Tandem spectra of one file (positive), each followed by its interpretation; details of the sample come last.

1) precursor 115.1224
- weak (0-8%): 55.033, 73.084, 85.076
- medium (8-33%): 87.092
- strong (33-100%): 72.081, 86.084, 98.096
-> Ion C6H15N2+, likely [M+H]+ of C6H14N2; structure open. Elutes at 58.1 min.
Peaks: 72.081 = C4H10N+; 85.076 = C4H9N2+; 87.092 = C4H11N2+; 98.096 = C6H12N+

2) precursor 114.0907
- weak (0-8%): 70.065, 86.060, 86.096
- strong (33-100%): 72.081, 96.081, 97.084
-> Ion C6H12NO+, likely [M+H]+ of C6H11NO; structure open. Elutes at 58.2 min.
Peaks: 72.081 = C4H10N+; 86.060 = C4H8NO+; 86.096 = C5H12N+; 96.081 = C6H10N+

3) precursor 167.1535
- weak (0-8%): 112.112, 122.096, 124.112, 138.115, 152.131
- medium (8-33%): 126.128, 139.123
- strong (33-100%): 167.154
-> Composition C10H19N2+; not identified further. Elutes at 58.0 min.
Peaks: 122.096 = C8H12N+; 124.112 = C8H14N+; 126.128 = C8H16N+; 139.123 = C8H15N2+; 167.154 = precursor

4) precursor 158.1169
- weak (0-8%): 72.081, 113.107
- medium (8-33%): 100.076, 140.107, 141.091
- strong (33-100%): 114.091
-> Ion C8H16NO2+, likely [M+H]+ of C8H15NO2; structure open. Elutes at 58.0 min.
Peaks: 100.076 = C5H10NO+; 114.091 = C6H12NO+; 140.107 = C8H14NO+; 141.091 = C8H13O2+

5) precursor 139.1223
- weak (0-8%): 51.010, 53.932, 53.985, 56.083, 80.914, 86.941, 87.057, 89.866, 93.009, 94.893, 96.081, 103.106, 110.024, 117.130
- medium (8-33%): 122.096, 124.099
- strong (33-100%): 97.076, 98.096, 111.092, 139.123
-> Composition C8H15N2+; not identified further. Elutes at 57.9 min.
Peaks: 96.081 = C6H10N+; 97.076 = C5H9N2+; 98.096 = C6H12N+; 111.092 = C6H11N2+; 122.096 = C8H12N+; 139.123 = precursor

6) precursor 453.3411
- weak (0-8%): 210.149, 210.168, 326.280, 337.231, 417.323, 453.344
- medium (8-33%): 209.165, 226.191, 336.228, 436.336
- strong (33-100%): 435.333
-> Composition C24H45N4O4+; not identified further. Elutes at 58.1 min.
Peaks: 209.165 = C12H21N2O+; 210.149 = C12H20NO2+; 226.191 = C12H24N3O+; 336.228 = C18H30N3O3+; 417.323 = C24H41N4O2+; 435.333 = C24H43N4O3+; 453.344 = precursor

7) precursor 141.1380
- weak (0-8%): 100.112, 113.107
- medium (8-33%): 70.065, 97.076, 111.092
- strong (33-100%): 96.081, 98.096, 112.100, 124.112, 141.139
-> Ion C8H17N2+, likely [M+H]+ of C8H16N2; structure open. Elutes at 58.0 min.
Peaks: 70.065 = C4H8N+; 96.081 = C6H10N+; 97.076 = C5H9N2+; 98.096 = C6H12N+; 100.112 = C6H14N+; 111.092 = C6H11N2+; 124.112 = C8H14N+; 141.139 = precursor

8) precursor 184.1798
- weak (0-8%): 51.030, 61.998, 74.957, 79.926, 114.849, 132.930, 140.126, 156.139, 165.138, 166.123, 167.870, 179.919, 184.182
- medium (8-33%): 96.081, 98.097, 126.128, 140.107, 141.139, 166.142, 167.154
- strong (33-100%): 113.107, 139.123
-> Composition C10H22N3+; not identified further. Elutes at 58.3 min.
Peaks: 96.081 = C6H10N+; 98.097 = C6H12N+; 113.107 = C6H13N2+; 126.128 = C8H16N+; 139.123 = C8H15N2+; 141.139 = C8H17N2+; 167.154 = C10H19N2+; 184.182 = precursor

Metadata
Source given for the study: environmental samples
Mass spectrometer: LTQ Orbitrap Velos Pro
Study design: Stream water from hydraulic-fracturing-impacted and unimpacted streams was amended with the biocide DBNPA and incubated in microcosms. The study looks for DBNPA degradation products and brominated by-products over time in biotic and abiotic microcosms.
Sample metadata: treatment: DBNPA biocide; material: stream water; setting: West Elk stream; time: day 7; microcosm type: abiotic; health: hydraulic fracturing unimpacted
Dataset: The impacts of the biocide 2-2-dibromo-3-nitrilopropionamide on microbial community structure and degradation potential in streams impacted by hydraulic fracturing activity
